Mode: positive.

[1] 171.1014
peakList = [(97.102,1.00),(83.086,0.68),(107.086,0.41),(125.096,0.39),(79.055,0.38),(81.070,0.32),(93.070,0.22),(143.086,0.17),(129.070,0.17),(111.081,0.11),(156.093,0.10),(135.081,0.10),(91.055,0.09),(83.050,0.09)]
Ion formula C9H15O3+; adduct and structure open. RT 11.0 min.
Peak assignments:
m/z 79.055 C6H7+ loss of C3H8O3
m/z 81.070 C6H9+ loss of C3H6O3
m/z 83.050 C5H7O+ loss of C4H8O2
m/z 83.086 C6H11+ loss of C3H4O3
m/z 91.055 C7H7+ loss of C2H8O3
m/z 93.070 C7H9+ loss of C2H6O3
m/z 97.102 C7H13+ loss of C2H2O3
m/z 107.086 C8H11+ loss of CH2O2 + H2O
m/z 111.081 C7H11O+ loss of C2H4O2
m/z 125.096 C8H13O+ loss of CH2O2
m/z 135.081 C9H11O+ loss of 2 H2O
Possible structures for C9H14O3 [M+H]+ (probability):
0.06 3-butyl-3-methyloxolane-2,5-dione, CCCCC1(C)CC(=O)OC1=O
0.04 4-butyloxane-2,6-dione, CCCCC1CC(=O)OC(=O)C1
0.90 not listed

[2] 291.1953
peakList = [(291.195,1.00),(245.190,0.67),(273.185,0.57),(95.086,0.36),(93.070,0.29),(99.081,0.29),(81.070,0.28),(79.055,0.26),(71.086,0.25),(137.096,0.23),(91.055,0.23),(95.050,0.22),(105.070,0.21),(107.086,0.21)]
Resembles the [M+H-H2O]+ spectrum of FA 18:4+1O (CCC=CCC1C(=O)C=CC1CCCCCCCC(=O)O, m/z 275.2006); the precursor differs by +O. (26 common, 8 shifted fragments) Ion formula C18H27O3+. The formula is firmer than the structure. RT 10.8 min.
Peak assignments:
m/z 79.055 C6H7+
m/z 81.070 C6H9+
m/z 91.055 C7H7+
m/z 93.070 C7H9+
m/z 95.050 C6H7O+
m/z 95.086 C7H11+
m/z 105.070 C8H9+
m/z 107.086 C8H11+
m/z 137.096 C9H13O+
m/z 273.185 C18H25O2+ loss of H2O
m/z 291.195 precursor

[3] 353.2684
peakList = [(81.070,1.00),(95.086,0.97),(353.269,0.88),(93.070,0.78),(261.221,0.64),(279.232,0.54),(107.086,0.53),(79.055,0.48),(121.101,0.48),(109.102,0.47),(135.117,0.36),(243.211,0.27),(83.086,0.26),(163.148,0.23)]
Lipid MG 18:3 (C21H36O4, [M+H]+); chains and positions are not fixed. RT 10.9 min.
Peak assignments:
m/z 79.055 C6H7+
m/z 81.070 C6H9+
m/z 83.086 C6H11+
m/z 93.070 C7H9+
m/z 95.086 C7H11+
m/z 107.086 C8H11+
m/z 109.102 C8H13+
m/z 121.101 C9H13+
m/z 135.117 C10H15+
m/z 163.148 C12H19+
m/z 243.211 C18H27+
m/z 261.221 C18H29O+ loss of C3H8O3
m/z 279.232 C18H31O2+ loss of C3H6O2
m/z 353.269 precursor

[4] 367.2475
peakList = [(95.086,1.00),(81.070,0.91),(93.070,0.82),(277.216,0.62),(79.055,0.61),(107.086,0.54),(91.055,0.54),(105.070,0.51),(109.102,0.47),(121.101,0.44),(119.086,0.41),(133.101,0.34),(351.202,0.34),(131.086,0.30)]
Ion formula C21H35O5+; adduct and structure open. RT 10.4 min.
Peak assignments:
m/z 79.055 C6H7+
m/z 81.070 C6H9+
m/z 91.055 C7H7+
m/z 93.070 C7H9+
m/z 95.086 C7H11+
m/z 105.070 C8H9+
m/z 107.086 C8H11+
m/z 109.102 C8H13+
m/z 119.086 C9H11+
m/z 121.101 C9H13+
m/z 131.086 C10H11+
m/z 133.101 C10H13+
m/z 277.216 C18H29O2+ loss of C3H6O3

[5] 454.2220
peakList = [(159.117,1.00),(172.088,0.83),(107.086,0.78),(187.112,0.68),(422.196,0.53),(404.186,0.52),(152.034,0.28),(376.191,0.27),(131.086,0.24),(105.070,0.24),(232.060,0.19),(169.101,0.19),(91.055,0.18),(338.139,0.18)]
Ion formula C26H32NO6+; adduct and structure open. RT 10.8 min.
Peak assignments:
m/z 91.055 C7H7+
m/z 105.070 C8H9+
m/z 107.086 C8H11+
m/z 131.086 C10H11+
m/z 152.034 C7H6NO3+
m/z 159.117 C12H15+
m/z 169.101 C13H13+
m/z 172.088 C12H12O+•
m/z 187.112 C13H15O+
m/z 232.060 C12H10NO4+
m/z 338.139 C20H20NO4+
m/z 376.191 C24H26NO3+ loss of C2H6O3
m/z 404.186 C25H26NO4+ loss of CH6O2
m/z 422.196 C25H28NO5+ loss of CH4O

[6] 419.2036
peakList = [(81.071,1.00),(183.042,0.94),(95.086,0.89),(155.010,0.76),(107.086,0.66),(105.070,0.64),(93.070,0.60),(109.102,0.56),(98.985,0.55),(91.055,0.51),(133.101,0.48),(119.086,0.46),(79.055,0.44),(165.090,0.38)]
Tentative composition C21H32NaO7+. RT 10.9 min.
Peak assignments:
m/z 79.055 C6H7+
m/z 81.071 C6H9+
m/z 91.055 C7H7+
m/z 93.070 C7H9+
m/z 95.086 C7H11+
m/z 105.070 C8H9+
m/z 107.086 C8H11+
m/z 109.102 C8H13+
m/z 119.086 C9H11+
m/z 133.101 C10H13+
m/z 165.090 C10H13O2+
m/z 183.042 C10H8NaO2+

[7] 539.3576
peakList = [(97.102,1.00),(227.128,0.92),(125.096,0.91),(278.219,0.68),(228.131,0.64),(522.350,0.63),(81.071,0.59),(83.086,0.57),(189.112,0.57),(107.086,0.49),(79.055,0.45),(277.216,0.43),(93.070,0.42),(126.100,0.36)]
Ion formula C30H51O8+; adduct and structure open. RT 10.6 min.
Peak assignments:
m/z 79.055 C6H7+
m/z 81.071 C6H9+
m/z 83.086 C6H11+
m/z 93.070 C7H9+
m/z 97.102 C7H13+
m/z 107.086 C8H11+
m/z 125.096 C8H13O+
m/z 189.112 C9H17O4+
m/z 227.128 C12H19O4+
m/z 277.216 C18H29O2+

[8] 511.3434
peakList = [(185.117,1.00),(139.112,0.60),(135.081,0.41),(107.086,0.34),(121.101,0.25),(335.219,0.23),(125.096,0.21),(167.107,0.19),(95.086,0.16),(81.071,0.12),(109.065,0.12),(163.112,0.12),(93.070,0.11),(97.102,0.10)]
Ion formula C32H47O5+; adduct and structure open. RT 11.2 min.
Peak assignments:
m/z 81.071 C6H9+
m/z 93.070 C7H9+
m/z 95.086 C7H11+
m/z 97.102 C7H13+
m/z 107.086 C8H11+
m/z 109.065 C7H9O+
m/z 121.101 C9H13+
m/z 125.096 C8H13O+
m/z 135.081 C9H11O+
m/z 139.112 C9H15O+
m/z 163.112 C11H15O+
m/z 167.107 C10H15O2+
m/z 185.117 C10H17O3+

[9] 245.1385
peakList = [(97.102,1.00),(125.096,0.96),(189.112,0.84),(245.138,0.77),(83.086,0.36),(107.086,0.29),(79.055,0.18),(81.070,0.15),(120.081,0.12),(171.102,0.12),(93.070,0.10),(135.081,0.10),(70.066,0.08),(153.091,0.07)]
Level 3: related to the [M+H]+ ion of Diethyl 2-methyl-3-oxosuccinate, CCOC(=O)C(=O)C(C)C(=O)OCC, with +C3H6 (+42.0470 Da). (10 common, 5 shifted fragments) Formula C12H20O5, [M+H]+. The link is tentative. RT 10.5 min.
Peak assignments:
m/z 79.055 C6H7+
m/z 81.070 C6H9+
m/z 83.086 C6H11+
m/z 93.070 C7H9+
m/z 97.102 C7H13+
m/z 107.086 C8H11+
m/z 125.096 C8H13O+
m/z 135.081 C9H11O+
m/z 153.091 C9H13O2+ loss of C3H8O3
m/z 171.102 C9H15O3+ loss of C3H6O2
m/z 189.112 C9H17O4+ loss of C3H4O
m/z 245.138 precursor

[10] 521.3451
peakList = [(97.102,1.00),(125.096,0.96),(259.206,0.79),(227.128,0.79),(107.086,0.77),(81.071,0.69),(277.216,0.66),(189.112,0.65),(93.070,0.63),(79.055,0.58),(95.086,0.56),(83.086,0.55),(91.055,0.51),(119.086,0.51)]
Ion formula C30H49O7+; adduct and structure open. Likely class: Fatty Acyls. RT 10.9 min.
Peak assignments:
m/z 79.055 C6H7+
m/z 81.071 C6H9+
m/z 83.086 C6H11+
m/z 91.055 C7H7+
m/z 93.070 C7H9+
m/z 95.086 C7H11+
m/z 97.102 C7H13+
m/z 107.086 C8H11+
m/z 119.086 C9H11+
m/z 125.096 C8H13O+
m/z 189.112 C9H17O4+
m/z 227.128 C12H19O4+
m/z 259.206 C18H27O+
m/z 277.216 C18H29O2+

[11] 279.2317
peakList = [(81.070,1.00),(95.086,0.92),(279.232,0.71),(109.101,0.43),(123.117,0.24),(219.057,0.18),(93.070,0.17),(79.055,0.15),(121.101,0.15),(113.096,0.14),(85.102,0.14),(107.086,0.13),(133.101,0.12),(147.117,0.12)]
Ion formula C18H31O2+; adduct and structure open. Likely class: Fatty Acyls. RT 10.8 min.
Peak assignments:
m/z 79.055 C6H7+
m/z 81.070 C6H9+
m/z 85.102 C6H13+
m/z 93.070 C7H9+
m/z 95.086 C7H11+
m/z 107.086 C8H11+
m/z 109.101 C8H13+
m/z 113.096 C7H13O+
m/z 121.101 C9H13+
m/z 123.117 C9H15+
m/z 133.101 C10H13+
m/z 147.117 C11H15+
m/z 279.232 precursor

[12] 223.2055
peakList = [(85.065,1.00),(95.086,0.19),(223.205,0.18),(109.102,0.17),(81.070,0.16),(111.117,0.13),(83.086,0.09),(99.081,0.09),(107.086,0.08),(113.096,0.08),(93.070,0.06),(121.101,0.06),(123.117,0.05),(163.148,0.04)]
Ion formula C15H27O+; adduct and structure open. RT 11.1 min.
Peak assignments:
m/z 81.070 C6H9+
m/z 83.086 C6H11+
m/z 85.065 C5H9O+
m/z 93.070 C7H9+
m/z 95.086 C7H11+
m/z 99.081 C6H11O+
m/z 107.086 C8H11+
m/z 109.102 C8H13+
m/z 111.117 C8H15+
m/z 113.096 C7H13O+
m/z 121.101 C9H13+
m/z 123.117 C9H15+
m/z 163.148 C12H19+ loss of C3H8O
m/z 223.205 precursor

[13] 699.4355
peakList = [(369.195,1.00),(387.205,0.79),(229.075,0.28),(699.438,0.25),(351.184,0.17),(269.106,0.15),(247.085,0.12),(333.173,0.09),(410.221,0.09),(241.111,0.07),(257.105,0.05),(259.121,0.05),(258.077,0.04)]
No annotation. RT 10.3 min.

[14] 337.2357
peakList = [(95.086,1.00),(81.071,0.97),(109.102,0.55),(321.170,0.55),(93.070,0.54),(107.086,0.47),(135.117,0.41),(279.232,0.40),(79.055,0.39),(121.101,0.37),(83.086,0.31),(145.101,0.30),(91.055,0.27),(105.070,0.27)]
Ion formula C20H33O4+; adduct and structure open. RT 10.8 min.
Peak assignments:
m/z 79.055 C6H7+
m/z 81.071 C6H9+
m/z 83.086 C6H11+
m/z 91.055 C7H7+
m/z 93.070 C7H9+
m/z 95.086 C7H11+
m/z 105.070 C8H9+
m/z 107.086 C8H11+
m/z 109.102 C8H13+
m/z 121.101 C9H13+
m/z 135.117 C10H15+
m/z 145.101 C11H13+
m/z 279.232 C18H31O2+ loss of C2H2O2

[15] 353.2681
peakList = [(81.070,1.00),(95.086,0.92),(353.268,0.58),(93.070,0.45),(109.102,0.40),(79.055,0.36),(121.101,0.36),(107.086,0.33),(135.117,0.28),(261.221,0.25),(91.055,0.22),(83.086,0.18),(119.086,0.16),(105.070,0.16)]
Lipid MG 18:3 (C21H36O4, [M+H]+); chains and positions are not fixed. RT 10.5 min.
Peak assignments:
m/z 79.055 C6H7+
m/z 81.070 C6H9+
m/z 83.086 C6H11+
m/z 91.055 C7H7+
m/z 93.070 C7H9+
m/z 95.086 C7H11+
m/z 105.070 C8H9+
m/z 107.086 C8H11+
m/z 109.102 C8H13+
m/z 119.086 C9H11+
m/z 121.101 C9H13+
m/z 135.117 C10H15+
m/z 261.221 C18H29O+ loss of C3H8O3
m/z 353.268 precursor

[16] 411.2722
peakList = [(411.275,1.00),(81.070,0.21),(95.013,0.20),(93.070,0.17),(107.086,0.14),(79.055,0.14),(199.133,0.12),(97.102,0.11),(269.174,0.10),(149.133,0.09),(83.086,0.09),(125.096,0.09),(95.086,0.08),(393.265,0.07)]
Ion formula C23H39O6+; adduct and structure open. Likely class: Fatty Acyls. RT 10.4 min.
Peak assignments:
m/z 79.055 C6H7+
m/z 81.070 C6H9+
m/z 83.086 C6H11+
m/z 93.070 C7H9+
m/z 95.013 C5H3O2+
m/z 95.086 C7H11+
m/z 97.102 C7H13+
m/z 107.086 C8H11+
m/z 125.096 C8H13O+
m/z 149.133 C11H17+
m/z 199.133 C11H19O3+
m/z 393.265 C23H37O5+ loss of H2O
m/z 411.275 precursor

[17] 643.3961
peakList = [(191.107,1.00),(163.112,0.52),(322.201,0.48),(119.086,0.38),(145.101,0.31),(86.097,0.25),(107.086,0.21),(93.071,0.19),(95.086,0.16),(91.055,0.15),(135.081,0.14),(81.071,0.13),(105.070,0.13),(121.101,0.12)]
Ion formula C36H55N2O8+; adduct and structure open. RT 10.7 min.
Peak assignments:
m/z 81.071 C6H9+
m/z 86.097 C5H12N+
m/z 91.055 C7H7+
m/z 93.071 C7H9+
m/z 95.086 C7H11+
m/z 105.070 C8H9+
m/z 107.086 C8H11+
m/z 119.086 C9H11+
m/z 121.101 C9H13+
m/z 135.081 C9H11O+
m/z 145.101 C11H13+
m/z 163.112 C11H15O+
m/z 191.107 C12H15O2+
m/z 322.201 C18H28NO4+
Possible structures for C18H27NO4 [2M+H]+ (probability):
0.18 CFA-L-isoleucine, CCC1C=C(C(=O)NC(C(=O)O)C(C)CC)C2CCC(=O)C2C1
0.82 not listed

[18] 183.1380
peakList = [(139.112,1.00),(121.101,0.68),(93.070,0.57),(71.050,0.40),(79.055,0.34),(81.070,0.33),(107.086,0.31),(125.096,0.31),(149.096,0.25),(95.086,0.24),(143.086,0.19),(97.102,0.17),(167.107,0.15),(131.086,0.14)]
Ion formula C11H19O2+; adduct and structure open. RT 11.2 min.
Peak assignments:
m/z 71.050 C4H7O+
m/z 79.055 C6H7+
m/z 81.070 C6H9+
m/z 93.070 C7H9+ loss of C4H10O2
m/z 95.086 C7H11+ loss of C4H8O2
m/z 97.102 C7H13+ loss of C4H6O2
m/z 107.086 C8H11+ loss of C3H8O2
m/z 121.101 C9H13+ loss of C2H6O2
m/z 125.096 C8H13O+ loss of C3H6O
m/z 131.086 C10H11+ loss of CH8O2
m/z 139.112 C9H15O+ loss of C2H4O
m/z 149.096 C10H13O+ loss of CH6O
m/z 167.107 C10H15O2+ loss of CH4

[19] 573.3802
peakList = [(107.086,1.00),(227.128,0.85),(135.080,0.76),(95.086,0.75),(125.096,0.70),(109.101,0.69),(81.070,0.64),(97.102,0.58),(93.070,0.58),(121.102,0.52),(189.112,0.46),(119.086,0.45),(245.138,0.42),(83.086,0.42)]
Ion formula C34H53O7+; adduct and structure open. RT 11.1 min.
Peak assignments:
m/z 81.070 C6H9+
m/z 83.086 C6H11+
m/z 93.070 C7H9+
m/z 95.086 C7H11+
m/z 97.102 C7H13+
m/z 107.086 C8H11+
m/z 109.101 C8H13+
m/z 119.086 C9H11+
m/z 121.102 C9H13+
m/z 125.096 C8H13O+
m/z 135.080 C9H11O+
m/z 189.112 C9H17O4+
m/z 227.128 C12H19O4+

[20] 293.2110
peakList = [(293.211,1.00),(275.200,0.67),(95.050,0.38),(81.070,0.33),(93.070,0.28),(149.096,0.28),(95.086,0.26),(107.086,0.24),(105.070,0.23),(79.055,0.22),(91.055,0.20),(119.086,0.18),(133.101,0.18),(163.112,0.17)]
Ion C18H29O3+, likely [M+H]+ of C18H28O3; structure open. RT 10.8 min.
Peak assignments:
m/z 79.055 C6H7+
m/z 81.070 C6H9+
m/z 91.055 C7H7+
m/z 93.070 C7H9+
m/z 95.050 C6H7O+
m/z 95.086 C7H11+
m/z 105.070 C8H9+
m/z 107.086 C8H11+
m/z 119.086 C9H11+
m/z 133.101 C10H13+
m/z 149.096 C10H13O+
m/z 163.112 C11H15O+
m/z 275.200 C18H27O2+ loss of H2O
m/z 293.211 precursor

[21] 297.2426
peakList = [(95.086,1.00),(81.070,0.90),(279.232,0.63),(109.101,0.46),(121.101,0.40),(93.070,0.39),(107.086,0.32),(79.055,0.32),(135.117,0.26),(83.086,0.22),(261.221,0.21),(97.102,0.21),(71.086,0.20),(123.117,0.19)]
Ion formula C18H33O3+; adduct and structure open. RT 10.8 min.
Peak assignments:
m/z 71.086 C5H11+
m/z 79.055 C6H7+
m/z 81.070 C6H9+
m/z 83.086 C6H11+
m/z 93.070 C7H9+
m/z 95.086 C7H11+
m/z 97.102 C7H13+
m/z 107.086 C8H11+
m/z 109.101 C8H13+
m/z 121.101 C9H13+
m/z 123.117 C9H15+
m/z 135.117 C10H15+
m/z 261.221 C18H29O+ loss of 2 H2O
m/z 279.232 C18H31O2+ loss of H2O

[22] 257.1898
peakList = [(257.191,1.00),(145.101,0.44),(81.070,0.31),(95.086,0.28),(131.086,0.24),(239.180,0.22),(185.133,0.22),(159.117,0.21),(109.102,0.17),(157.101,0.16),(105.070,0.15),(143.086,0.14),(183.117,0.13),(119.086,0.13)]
Ion formula C18H25O+; adduct and structure open. RT 10.7 min.
Peak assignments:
m/z 81.070 C6H9+
m/z 95.086 C7H11+
m/z 105.070 C8H9+
m/z 109.102 C8H13+
m/z 119.086 C9H11+
m/z 131.086 C10H11+
m/z 143.086 C11H11+
m/z 145.101 C11H13+
m/z 157.101 C12H13+
m/z 159.117 C12H15+ loss of C6H10O
m/z 183.117 C14H15+ loss of C4H10O
m/z 185.133 C14H17+ loss of C4H8O
m/z 239.180 C18H23+ loss of H2O
m/z 257.191 precursor

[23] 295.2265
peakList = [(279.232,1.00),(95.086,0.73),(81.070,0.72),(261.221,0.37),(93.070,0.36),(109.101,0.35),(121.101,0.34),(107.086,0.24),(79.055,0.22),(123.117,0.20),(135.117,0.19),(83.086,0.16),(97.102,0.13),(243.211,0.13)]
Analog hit: FA 18:2;O | [M+H-H2O]+ | delta +15.9949 | +O. (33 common, 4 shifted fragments) That gives C18H31O3+. Likely change: an extra oxygen (hydroxylated or oxidized form). The link is tentative. RT 11.0 min.
Peak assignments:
m/z 79.055 C6H7+
m/z 81.070 C6H9+
m/z 83.086 C6H11+
m/z 93.070 C7H9+
m/z 95.086 C7H11+
m/z 97.102 C7H13+
m/z 107.086 C8H11+
m/z 109.101 C8H13+
m/z 121.101 C9H13+
m/z 123.117 C9H15+
m/z 135.117 C10H15+

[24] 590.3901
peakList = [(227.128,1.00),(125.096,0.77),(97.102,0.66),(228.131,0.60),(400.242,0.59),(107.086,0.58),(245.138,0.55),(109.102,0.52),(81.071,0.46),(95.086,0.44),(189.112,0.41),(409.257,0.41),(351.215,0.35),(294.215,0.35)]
Ion C30H56NO10+, likely [M+NH4]+ of C30H52O10; structure open. RT 10.9 min.
Peak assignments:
m/z 81.071 C6H9+
m/z 95.086 C7H11+
m/z 97.102 C7H13+
m/z 107.086 C8H11+
m/z 109.102 C8H13+
m/z 125.096 C8H13O+
m/z 189.112 C9H17O4+
m/z 227.128 C12H19O4+
m/z 245.138 C12H21O5+

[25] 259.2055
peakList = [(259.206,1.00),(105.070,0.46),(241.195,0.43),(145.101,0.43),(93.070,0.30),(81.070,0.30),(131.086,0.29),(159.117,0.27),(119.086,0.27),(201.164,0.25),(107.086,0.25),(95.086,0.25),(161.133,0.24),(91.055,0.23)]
Ion formula C18H27O+; adduct and structure open. RT 10.6 min.
Peak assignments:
m/z 81.070 C6H9+
m/z 91.055 C7H7+
m/z 93.070 C7H9+
m/z 95.086 C7H11+
m/z 105.070 C8H9+
m/z 107.086 C8H11+
m/z 119.086 C9H11+
m/z 131.086 C10H11+
m/z 145.101 C11H13+
m/z 159.117 C12H15+
m/z 161.133 C12H17+ loss of C6H10O
m/z 201.164 C15H21+ loss of C3H6O
m/z 241.195 C18H25+ loss of H2O
m/z 259.206 precursor

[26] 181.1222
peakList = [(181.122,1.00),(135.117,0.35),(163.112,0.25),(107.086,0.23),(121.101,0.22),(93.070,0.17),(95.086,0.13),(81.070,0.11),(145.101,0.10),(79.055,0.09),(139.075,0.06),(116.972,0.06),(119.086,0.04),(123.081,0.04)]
[M+H]+, C11H16O2, CC1(C)CCCC2(C)OC(=O)C=C12, Dihydroactinidiolide [level 2]. Belongs to Organoheterocyclic compounds / Benzofurans. RT 10.9 min.
Peak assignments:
m/z 79.055 C6H7+
m/z 81.070 C6H9+
m/z 93.070 C7H9+ loss of C4H8O2
m/z 95.086 C7H11+ loss of C4H6O2
m/z 107.086 C8H11+ loss of C3H6O2
m/z 119.086 C9H11+ loss of C2H6O2
m/z 121.101 C9H13+ loss of C2H4O2
m/z 123.081 C8H11O+ loss of C3H6O
m/z 135.117 C10H15+ loss of CH2O2
m/z 139.075 C8H11O2+ loss of C3H6
m/z 145.101 C11H13+ loss of 2 H2O
m/z 163.112 C11H15O+ loss of H2O
m/z 181.122 precursor

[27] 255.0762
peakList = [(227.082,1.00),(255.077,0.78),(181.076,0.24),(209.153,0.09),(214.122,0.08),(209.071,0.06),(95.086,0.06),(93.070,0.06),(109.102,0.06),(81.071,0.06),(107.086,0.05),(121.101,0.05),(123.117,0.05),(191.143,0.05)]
Ion C14H11N2O3+, likely [M+H]+ of C14H10N2O3; structure open. RT 10.5 min.
Peak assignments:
m/z 181.076 C12H9N2+ loss of C2H2O3
m/z 209.071 C13H9N2O+ loss of CH2O2
m/z 227.082 C13H11N2O2+ loss of CO
m/z 255.077 precursor
Possible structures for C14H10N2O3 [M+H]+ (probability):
0.15 9H-Pyrido(3,4-b)indole-3-carboxylic acid, 1-acetyl-, CC(=O)c1nc(C(=O)O)cc2c1[nH]c1ccccc12
0.05 O=C(O)c1cc2c([nH]c3ccccc32)c(C=CO)n1 (in silico)
0.03 5-methyl-4-oxo-1H-1,10-phenanthroline-2-carboxylic acid, Cc1cc2cccnc2c2[nH]c(C(=O)O)cc(=O)c12
0.77 not listed

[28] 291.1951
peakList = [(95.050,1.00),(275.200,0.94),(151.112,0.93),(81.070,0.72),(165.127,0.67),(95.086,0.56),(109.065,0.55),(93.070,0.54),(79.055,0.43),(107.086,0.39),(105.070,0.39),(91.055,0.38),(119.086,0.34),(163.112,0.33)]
Ion formula C18H27O3+; adduct and structure open. RT 11.3 min.
Peak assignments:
m/z 79.055 C6H7+
m/z 81.070 C6H9+
m/z 91.055 C7H7+
m/z 93.070 C7H9+
m/z 95.050 C6H7O+
m/z 95.086 C7H11+
m/z 105.070 C8H9+
m/z 107.086 C8H11+
m/z 109.065 C7H9O+
m/z 119.086 C9H11+
m/z 151.112 C10H15O+
m/z 163.112 C11H15O+
m/z 165.127 C11H17O+

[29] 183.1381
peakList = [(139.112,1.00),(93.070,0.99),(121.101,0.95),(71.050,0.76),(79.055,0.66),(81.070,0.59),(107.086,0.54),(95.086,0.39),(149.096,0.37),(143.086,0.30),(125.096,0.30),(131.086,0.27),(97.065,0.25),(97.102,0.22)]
Ion formula C11H19O2+; adduct and structure open. May be an in-source fragment. RT 10.8 min.
Peak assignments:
m/z 71.050 C4H7O+
m/z 79.055 C6H7+
m/z 81.070 C6H9+
m/z 93.070 C7H9+ loss of C4H10O2
m/z 95.086 C7H11+ loss of C4H8O2
m/z 97.065 C6H9O+ loss of C5H10O
m/z 97.102 C7H13+ loss of C4H6O2
m/z 107.086 C8H11+ loss of C3H8O2
m/z 121.101 C9H13+ loss of C2H6O2
m/z 125.096 C8H13O+ loss of C3H6O
m/z 131.086 C10H11+ loss of CH8O2
m/z 139.112 C9H15O+ loss of C2H4O
m/z 149.096 C10H13O+ loss of CH6O

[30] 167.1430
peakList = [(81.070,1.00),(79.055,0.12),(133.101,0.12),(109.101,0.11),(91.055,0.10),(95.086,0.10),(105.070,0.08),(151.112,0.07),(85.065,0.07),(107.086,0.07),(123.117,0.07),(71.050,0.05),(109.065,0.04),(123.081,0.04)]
Ion C11H19O+, likely [M+H]+ of C11H18O; structure open. RT 11.3 min.
Peak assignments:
m/z 71.050 C4H7O+ loss of C7H12
m/z 79.055 C6H7+ loss of C5H12O
m/z 81.070 C6H9+ loss of C5H10O
m/z 85.065 C5H9O+ loss of C6H10
m/z 91.055 C7H7+ loss of C4H12O
m/z 95.086 C7H11+ loss of C4H8O
m/z 105.070 C8H9+ loss of C3H10O
m/z 107.086 C8H11+ loss of C3H8O
m/z 109.065 C7H9O+ loss of C4H10
m/z 109.101 C8H13+ loss of C3H6O
m/z 123.081 C8H11O+ loss of C3H8
m/z 123.117 C9H15+ loss of C2H4O
m/z 133.101 C10H13+ loss of CH6O
m/z 151.112 C10H15O+ loss of CH4
Possible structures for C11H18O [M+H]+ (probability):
0.05 2-(4-methylcyclohex-3-en-1-yl)but-3-en-2-ol, C=CC(C)(O)C1CC=C(C)CC1
0.04 3-[(1S)-4-methylcyclohex-3-en-1-yl]but-2-en-1-ol, CC1=CCC(C(C)=CCO)CC1
0.04 Nopol, CC1(C)C2CC=C(CCO)C1C2
0.87 not listed

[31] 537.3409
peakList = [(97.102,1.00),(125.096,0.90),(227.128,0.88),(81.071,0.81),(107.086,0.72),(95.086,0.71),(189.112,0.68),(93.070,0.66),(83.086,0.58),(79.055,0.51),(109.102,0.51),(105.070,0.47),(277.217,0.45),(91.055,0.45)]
Ion formula C30H49O8+; adduct and structure open. RT 10.8 min.
Peak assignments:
m/z 79.055 C6H7+
m/z 81.071 C6H9+
m/z 83.086 C6H11+
m/z 91.055 C7H7+
m/z 93.070 C7H9+
m/z 95.086 C7H11+
m/z 97.102 C7H13+
m/z 105.070 C8H9+
m/z 107.086 C8H11+
m/z 109.102 C8H13+
m/z 125.096 C8H13O+
m/z 189.112 C9H17O4+
m/z 227.128 C12H19O4+
m/z 277.217 C18H29O2+

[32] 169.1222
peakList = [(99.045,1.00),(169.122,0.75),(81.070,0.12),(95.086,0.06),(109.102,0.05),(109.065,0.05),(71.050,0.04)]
Ion formula C10H17O2+; adduct and structure open. RT 10.6 min.
Peak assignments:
m/z 71.050 C4H7O+ loss of C6H10O
m/z 81.070 C6H9+ loss of C4H8O2
m/z 95.086 C7H11+ loss of C3H6O2
m/z 99.045 C5H7O2+ loss of C5H10
m/z 109.065 C7H9O+ loss of C3H8O
m/z 109.102 C8H13+ loss of C2H4O2
m/z 169.122 precursor

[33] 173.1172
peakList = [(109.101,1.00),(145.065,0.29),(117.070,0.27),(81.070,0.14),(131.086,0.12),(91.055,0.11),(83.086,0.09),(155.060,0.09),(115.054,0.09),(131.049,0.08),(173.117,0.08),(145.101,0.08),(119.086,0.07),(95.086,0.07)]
Ion formula C9H17O3+; adduct and structure open. RT 10.4 min.
Peak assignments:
m/z 81.070 C6H9+ loss of C3H8O3
m/z 83.086 C6H11+ loss of C3H6O3
m/z 91.055 C7H7+ loss of C2H10O3
m/z 95.086 C7H11+ loss of C2H6O3
m/z 109.101 C8H13+ loss of CH2O2 + H2O
m/z 119.086 C9H11+ loss of 3 H2O
m/z 173.117 precursor

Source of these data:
Instrument: Q Exactive
Study design: Streptomyces scabiei 87.22 was grown on three media (modified MYM, YMS and OBA) and extracted with ethyl acetate. Medium-only controls were run alongside cultures to separate strain metabolites from medium background.
Sample metadata: run type: medium control; extract: ethyl acetate; medium: OBA agar
Study: Streptomyces scabiei 87.22 MYMm/YMSm/OBA positive and negative ionization mode
Repository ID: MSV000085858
